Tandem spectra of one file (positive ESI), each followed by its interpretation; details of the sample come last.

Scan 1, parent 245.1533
69.0704 32 C5H9+
73.0653 7 C4H9O+
79.0547 3
97.0651 5 C6H9O+
131.0854 11 C10H11+
143.0853 100 C11H11+
145.1009 11 C11H13+
209.1321 14 C16H17+ loss of 2 H2O
227.1426 9 C16H19O+ loss of H2O
245.1532 11 C16H21O2+ (precursor)
Interpretation: Ion formula C16H21O2+; adduct and structure open. Confidence 1.00. Retention 4.1 min.

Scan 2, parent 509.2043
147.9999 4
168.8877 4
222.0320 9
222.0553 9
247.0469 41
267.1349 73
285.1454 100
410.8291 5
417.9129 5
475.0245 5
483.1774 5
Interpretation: Not annotated. Retention 4.1 min.

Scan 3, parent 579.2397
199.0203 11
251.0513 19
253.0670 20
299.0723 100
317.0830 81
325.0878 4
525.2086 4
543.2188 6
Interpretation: No annotation. Retention 4.1 min.

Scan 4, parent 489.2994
69.0705 15 C5H9+
85.0652 10 C5H9O+
105.0701 24 C8H9+
129.0699 17 C10H9+
143.0855 25 C11H11+
155.0852 12 C12H11+
169.1010 22 C13H13+
183.1168 10 C14H15+
193.1010 21 C15H13+
195.1166 32 C15H15+
369.2215 15 C27H29O+
435.2677 32 C32H35O+ loss of 3 H2O
453.2782 100 C32H37O2+ loss of 2 H2O
471.2897 12 C32H39O3+ loss of H2O
Interpretation: Ion formula probably C32H41O4+. Confidence 0.77. Retention 4.1 min.

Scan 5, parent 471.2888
81.0703 16 C6H9+
85.0652 15 C5H9O+
105.0701 17 C8H9+
143.0854 19 C11H11+
155.0854 13 C12H11+
169.1010 17 C13H13+
193.1010 44 C15H13+
195.1167 17 C15H15+
269.1308 12
283.1471 13
367.2052 16 C27H27O+
369.2212 22 C27H29O+
435.2677 37 C32H35O+ loss of 2 H2O
453.2782 100 C32H37O2+ loss of H2O
Interpretation: Ion formula probably C32H39O3+. Confidence 0.65. Retention 4.1 min.

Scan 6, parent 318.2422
69.0704 17 C5H9+
73.0653 3
74.0969 6 C4H12N+
97.0652 5 C6H9O+
124.1122 7 C8H14N+
131.0853 6 C10H11+
143.0854 100 C11H11+
145.1010 10 C11H13+
209.1322 19
216.1231 4
227.1426 22
245.1533 29 C16H21O2+ loss of C4H11N
Interpretation: Ion formula C20H32NO2+; adduct and structure open. Confidence 0.97. Retention 4.1 min.

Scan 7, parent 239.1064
141.0697 3
155.0854 8 C12H11+ loss of C4H4O2
165.0697 5 C13H9+ loss of C3H6O2
167.0854 5 C13H11+ loss of C3H4O2
169.1010 8 C13H13+ loss of C3H2O2
178.0776 22 C14H10+•
179.0853 69 C14H11+ loss of C2H4O2
181.0645 4
193.1009 100 C15H13+ loss of CH2O2
195.0802 5 C14H11O+ loss of C2H4O
197.0958 29 C14H13O+ loss of C2H2O
211.1115 5 C15H15O+ loss of CO
221.0954 15 C16H13O+ loss of H2O
239.1060 29 C16H15O2+ (precursor)
Interpretation: Ion formula C16H15O2+; adduct and structure open. Confidence 0.99. Retention 4.1 min.

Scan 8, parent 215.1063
74.0969 4
85.0288 7 C4H5O2+
129.0700 5 C10H9+ loss of C4H6O2
141.0698 19 C11H9+ loss of C3H6O2
154.0775 8
155.0854 100 C12H11+ loss of C2H4O2
169.1010 71 C13H13+ loss of CH2O2
179.0858 6 C14H11+ loss of 2 H2O
197.0959 15 C14H13O+ loss of H2O
215.1063 18 C14H15O2+ (precursor)
Interpretation: C14H15O2+; most likely C14H14O2 as [M+H]+. No structure assigned. Confidence 0.75. Retention 4.1 min.

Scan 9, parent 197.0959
55.0185 2 C3H3O+
72.0814 2
129.0699 2 C10H9+ loss of C4H4O
141.0698 16 C11H9+ loss of C3H4O
153.0697 2 C12H9+ loss of C2H4O
154.0777 6 C12H10+•
155.0854 26 C12H11+ loss of C2H2O
167.0854 8 C13H11+ loss of CH2O
169.1010 22 C13H13+ loss of CO
178.0774 6
179.0854 35 C14H11+ loss of H2O
182.0726 7 C13H10O+•
195.0803 5
197.0959 100 C14H13O+ (precursor)
Interpretation: Level 3: related to the [M+H-2H2O]+ ion of 8-hydroxy-3-(4-oxopentyl)-3,4-dihydroisochromen-1-one, CC(=O)CCCC1Cc2cccc(O)c2C(=O)O1, with -O (-15.9949 Da). Ion formula C14H13O+. The link is tentative. May be an in-source fragment of scan 7. Retention 4.1 min.

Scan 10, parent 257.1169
141.0698 9 C11H9+
153.0698 9 C12H9+
155.0854 28 C12H11+
167.0854 18 C13H11+ loss of C3H6O3
169.1011 34 C13H13+ loss of C3H4O3
178.0775 8
179.0853 21 C14H11+ loss of C2H6O3
193.1011 41 C15H13+ loss of CH2O2 + H2O
195.0803 10 C14H11O+ loss of C2H6O2
197.0959 100 C14H13O+ loss of C2H4O2
211.1115 20 C15H15O+ loss of CH2O2
221.0960 6 C16H13O+ loss of 2 H2O
239.1062 15 C16H15O2+ loss of H2O
257.1169 9 C16H17O3+ (precursor)
Interpretation: Ion formula C16H17O3+; adduct and structure open. Confidence 1.00. Retention 4.1 min.

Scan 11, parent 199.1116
55.0185 2 C3H3O+
74.0970 4
83.0495 3 C5H7O+
91.0546 3 C7H7+
117.0700 4 C9H9+ loss of C5H6O
129.0698 39 C10H9+ loss of C4H6O
141.0697 6 C11H9+ loss of C3H6O
143.0854 11 C11H11+ loss of C3H4O
155.0853 7 C12H11+ loss of C2H4O
166.0775 12 C13H10+•
171.1166 13 C13H15+ loss of CO
179.0853 3
181.1009 50 C14H13+ loss of H2O
199.1114 100 C14H15O+ (precursor)
Interpretation: Ion formula C14H15O+; adduct and structure open. Confidence 1.00. Retention 4.1 min.

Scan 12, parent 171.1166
55.0549 7 C4H7+
72.0449 10
83.0860 3
89.0713 12
91.0546 9 C7H7+ loss of C6H8
115.0543 4 C9H7+ loss of C4H8
117.0700 6 C9H9+ loss of C4H6
129.0698 100 C10H9+ loss of C3H6
143.0854 27 C11H11+ loss of C2H4
171.1165 43 C13H15+ (precursor)
Interpretation: Ion formula C13H15+; adduct and structure open. Confidence 0.99. Retention 4.1 min.

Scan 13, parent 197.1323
67.0548 6 C5H7+
69.0704 3
81.0703 8 C6H9+
117.0700 16 C9H9+ loss of C6H8
129.0699 13 C10H9+ loss of C5H8
141.0697 50 C11H9+ loss of C4H8
143.0854 4 C11H11+ loss of C4H6
155.0854 100 C12H11+ loss of C3H6
168.0934 5
169.1010 25 C13H13+ loss of C2H4
182.1087 5
197.1321 100 C15H17+ (precursor)
Interpretation: Ion formula C15H17+; adduct and structure open. Confidence 1.00. Retention 4.2 min.

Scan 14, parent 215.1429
71.0497 100 C4H7O+
91.0546 19 C7H7+
117.0700 27 C9H9+ loss of C6H10O
129.0699 48 C10H9+ loss of C5H10O
131.0855 28 C10H11+ loss of C5H8O
141.0697 41 C11H9+ loss of C4H10O
143.0855 9 C11H11+ loss of C4H8O
145.1011 20 C11H13+ loss of C4H6O
155.0854 47 C12H11+ loss of C3H8O
157.1010 34 C12H13+ loss of C3H6O
169.1010 16 C13H13+ loss of C2H6O
171.1167 13 C13H15+ loss of C2H4O
197.1323 36 C15H17+ loss of H2O
215.1429 25 C15H19O+ (precursor)
Interpretation: Ion formula C15H19O+; adduct and structure open. Confidence 1.00. Retention 4.2 min.

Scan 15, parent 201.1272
67.0548 9 C5H7+
91.0546 8 C7H7+
115.0544 8 C9H7+ loss of C5H10O
117.0700 35 C9H9+ loss of C5H8O
129.0699 17 C10H9+ loss of C4H8O
141.0697 100 C11H9+ loss of C3H8O
143.0854 7 C11H11+ loss of C3H6O
145.0648 6 C10H9O+ loss of C4H8
145.1011 5 C11H13+ loss of C3H4O
155.0853 88 C12H11+ loss of C2H6O
168.0932 5
183.0803 5
183.1167 38 C14H15+ loss of H2O
201.1271 12 C14H17O+ (precursor)
Interpretation: Ion formula C14H17O+; adduct and structure open. Confidence 0.99. Retention 4.2 min.

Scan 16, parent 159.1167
55.9350 5
91.0545 12 C7H7+ loss of C5H8
105.0700 36 C8H9+ loss of C4H6
117.0699 100 C9H9+ loss of C3H6
129.0699 4
131.0855 55 C10H11+ loss of C2H4
146.9608 3
159.1168 33 C12H15+ (precursor)
Interpretation: Ion formula C12H15+; adduct and structure open. Confidence 1.00. Retention 4.2 min.

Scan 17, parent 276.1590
91.0544 16 C7H7+
105.0697 16 C8H9+
115.0543 20 C9H7+
117.0700 100 C9H9+
129.0699 89 C10H9+
131.0854 14 C10H11+
143.0853 24 C11H11+
155.0850 17 C12H11+
157.0881 22 C11H11N+•
157.1009 27 C12H13+
158.0952 13
171.1162 17 C13H15+
181.1008 28 C14H13+ loss of C2H9NO3
258.1491 47 C16H20NO2+ loss of H2O
Interpretation: C16H22NO3+; most likely C16H21NO3 as [M+H]+. No structure assigned. Confidence 0.84. Retention 4.2 min.

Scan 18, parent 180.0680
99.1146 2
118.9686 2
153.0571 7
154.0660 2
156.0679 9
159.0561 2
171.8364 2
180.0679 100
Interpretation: Unknown. Retention 4.2 min.

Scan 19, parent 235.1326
55.0186 6 C3H3O+
57.0705 4 C4H9+
91.0547 5 C7H7+
105.0701 23 C8H9+
115.0543 6 C9H7+
117.0701 8 C9H9+
128.0620 8
129.0699 45 C10H9+
141.0698 15 C11H9+ loss of C3H10O3
143.0854 100 C11H11+ loss of C3H8O3
157.1011 48 C12H13+ loss of C2H6O3
167.0851 7 C13H11+ loss of CH8O3
185.0960 7 C13H13O+ loss of CH6O2
235.1328 9 C14H19O3+ (precursor)
Interpretation: Ion formula C14H19O3+; adduct and structure open. Confidence 1.00. Retention 4.3 min.

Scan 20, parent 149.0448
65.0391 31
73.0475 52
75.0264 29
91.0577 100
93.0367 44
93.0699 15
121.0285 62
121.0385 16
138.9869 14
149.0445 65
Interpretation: Unknown. Retention 4.3 min.

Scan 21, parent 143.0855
72.9377 5
85.0763 4
86.0967 4
87.0997 7
114.1154 18
115.0543 8 C9H7+ loss of C2H4
115.8473 4
128.0621 100 C10H8+•
141.0696 6
143.0855 64 C11H11+ (precursor)
Interpretation: Ion formula C11H11+; adduct and structure open. Confidence 0.97. Retention 4.3 min.

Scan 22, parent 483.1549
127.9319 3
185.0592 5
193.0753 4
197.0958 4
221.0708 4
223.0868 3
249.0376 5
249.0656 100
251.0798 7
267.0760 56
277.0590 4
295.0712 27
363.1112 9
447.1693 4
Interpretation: Unknown. Retention 4.4 min.

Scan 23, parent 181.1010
55.0551 3 C4H7+
69.0705 2
83.0860 4
95.0859 3
97.0650 2
107.0858 3
121.1012 4
153.0698 7 C12H9+ loss of C2H4
153.1387 2
163.1483 4
165.0695 12 C13H9+ loss of CH4
166.0776 38 C13H10+•
179.0857 3
181.1010 100 C14H13+ (precursor)
Interpretation: Ion formula C14H13+; adduct and structure open. Confidence 0.99. Retention 4.4 min.

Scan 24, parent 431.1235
58.0001 5
133.0285 10 C8H5O2+
221.9462 10
249.0658 100 C15H9N2O2+
267.0766 29 C15H11N2O3+
349.0923 5
351.1129 7 C23H15N2O2+ loss of CH4O4
377.0060 5
377.0897 7
395.1020 32 C24H15N2O4+ loss of 2 H2O
413.1128 21 C24H17N2O5+ loss of H2O
431.1290 6 C24H19N2O6+ (precursor)
Interpretation: Ion formula probably C24H19N2O6+. This ion alone may not settle the call. Confidence 0.89. Retention 4.4 min.

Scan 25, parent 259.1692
69.0704 28 C5H9+
71.0498 8 C4H7O+
117.0697 5 C9H9+
129.0697 10 C10H9+
131.0854 5 C10H11+
145.1011 9 C11H13+
155.0855 11 C12H11+
157.1011 100 C12H13+
159.1166 13 C12H15+
181.1010 12 C14H13+ loss of C3H10O2
199.1116 20 C14H15O+ loss of C3H8O
223.1482 11 C17H19+ loss of 2 H2O
241.1578 7
259.1687 8 C17H23O2+ (precursor)
Interpretation: Ion formula C17H23O2+; adduct and structure open. Confidence 1.00. Retention 4.4 min.

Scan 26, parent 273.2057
55.0549 4
57.0341 100 C3H5O+
61.0290 23 C2H5O2+
69.0704 4
75.0445 4
83.0860 8 C6H11+
97.1015 3
117.0547 88 C5H9O3+
Interpretation: C15H29O4+; most likely C15H28O4 as [M+H]+. No structure assigned. Confidence 0.94. Retention 4.4 min.
Possible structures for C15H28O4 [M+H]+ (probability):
(2-nonyl-1,3-dioxolan-4-yl)methyl acetate, CCCCCCCCCC1OCC(COC(C)=O)O1: 43%
something else: 57%

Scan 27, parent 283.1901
57.0705 20 C4H9+
83.0860 8 C6H11+
97.0651 11 C6H9O+
111.0441 8 C6H7O2+
125.0597 42 C7H9O2+
125.0962 18 C8H13O+
153.0909 15 C9H13O2+
167.1064 18 C10H15O2+
181.1222 15 C11H17O2+
209.1897 14 C14H25O+ loss of C2H2O3
237.1846 100 C15H25O2+ loss of CH2O2
247.0494 14
265.0605 80
265.1794 96 C16H25O3+ loss of H2O
Interpretation: Ion formula C16H27O4+; adduct and structure open. Confidence 0.99. Retention 4.5 min.

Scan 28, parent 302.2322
69.0704 14 C5H9+
83.0860 3
86.0968 100 C5H12N+
97.0650 3
132.1019 49 C6H14NO2+
135.1167 6 C10H15+
Interpretation: C16H32NO4+; most likely C16H31NO4 as [M+H]+. No structure assigned. Likely class: Carboxylic acids and derivatives. Confidence 0.99. Retention 4.5 min.

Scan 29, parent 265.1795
55.0184 25 C3H3O+
57.0705 28 C4H9+
69.0703 16 C5H9+
85.1015 15 C6H13+
97.0651 34 C6H9O+
111.0441 15 C6H7O2+
125.0597 33 C7H9O2+
153.0907 48 C9H13O2+
167.1062 16 C10H15O2+ loss of C6H10O
209.1898 20 C14H25O+ loss of C2O2
219.0552 14
237.1845 100 C15H25O2+ loss of CO
247.0500 40
265.1785 17 C16H25O3+ (precursor)
Interpretation: Ion formula C16H25O3+; adduct and structure open. Confidence 1.00. Retention 4.5 min.

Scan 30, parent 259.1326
71.0496 74 C4H7O+
153.0697 25 C12H9+
157.0649 21 C11H9O+
159.0805 21 C11H11O+
167.0853 50 C13H11+ loss of C3H8O3
171.0802 21 C12H11O+ loss of C4H8O2
181.0644 23 C13H9O+ loss of C3H10O2
181.1008 27 C14H13+ loss of C2H6O3
195.1165 100 C15H15+ loss of CH2O2 + H2O
199.1113 46 C14H15O+ loss of C2H4O2
213.1270 37 C15H17O+ loss of CH2O2
223.1111 29 C16H15O+ loss of 2 H2O
241.1217 23 C16H17O2+ loss of H2O
259.1323 41 C16H19O3+ (precursor)
Interpretation: Ion formula C16H19O3+; adduct and structure open. Confidence 0.99. Retention 4.6 min.

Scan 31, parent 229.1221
129.0698 10 C10H9+
131.0854 50 C10H11+ loss of C5H6O2
143.0852 10 C11H11+ loss of C4H6O2
144.0569 34 C10H8O+•
145.0646 37 C10H9O+ loss of C5H8O
157.0647 58 C11H9O+ loss of C4H8O
157.1010 6 C12H13+ loss of C3H4O2
167.0856 8 C13H11+ loss of C2H6O2
171.0802 36 C12H11O+ loss of C3H6O
183.1161 8 C14H15+ loss of CH2O2
185.0959 100 C13H13O+ loss of C2H4O
187.1113 18 C13H15O+ loss of C2H2O
193.1011 8 C15H13+ loss of 2 H2O
211.1107 10
Interpretation: Ion formula C15H17O2+; adduct and structure open. Confidence 1.00. Retention 4.6 min.

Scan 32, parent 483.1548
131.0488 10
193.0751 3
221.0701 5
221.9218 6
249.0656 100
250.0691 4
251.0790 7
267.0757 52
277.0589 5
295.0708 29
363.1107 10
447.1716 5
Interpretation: Not annotated. Retention 4.7 min.

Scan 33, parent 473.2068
105.0701 37 C8H9+
113.0599 6 C6H9O2+
117.0700 7 C9H9+
145.1010 16 C11H13+
155.0853 12 C12H11+
187.1116 8 C13H15O+
219.1015 8 C13H15O3+
239.0811 100 C14H11N2O2+
240.0889 40 C14H12N2O2+•
251.0809 8 C15H11N2O2+
254.1046 21 C15H14N2O2+•
437.1854 41 C28H25N2O3+ loss of 2 H2O
455.1957 36 C28H27N2O4+ loss of H2O
473.2061 22 C28H29N2O5+ (precursor)
Interpretation: C28H29N2O5+; most likely C28H28N2O5 as [M+H]+. No structure assigned. Confidence 0.79. Retention 4.7 min.

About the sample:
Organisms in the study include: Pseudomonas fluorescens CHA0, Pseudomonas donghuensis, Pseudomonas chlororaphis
MS platform: Q Exactive HF
Preparation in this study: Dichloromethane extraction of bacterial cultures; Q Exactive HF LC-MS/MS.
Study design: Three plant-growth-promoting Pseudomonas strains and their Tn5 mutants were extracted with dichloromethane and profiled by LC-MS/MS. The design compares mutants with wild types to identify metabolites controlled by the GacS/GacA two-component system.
Sample metadata: extract: dichloromethane
Project: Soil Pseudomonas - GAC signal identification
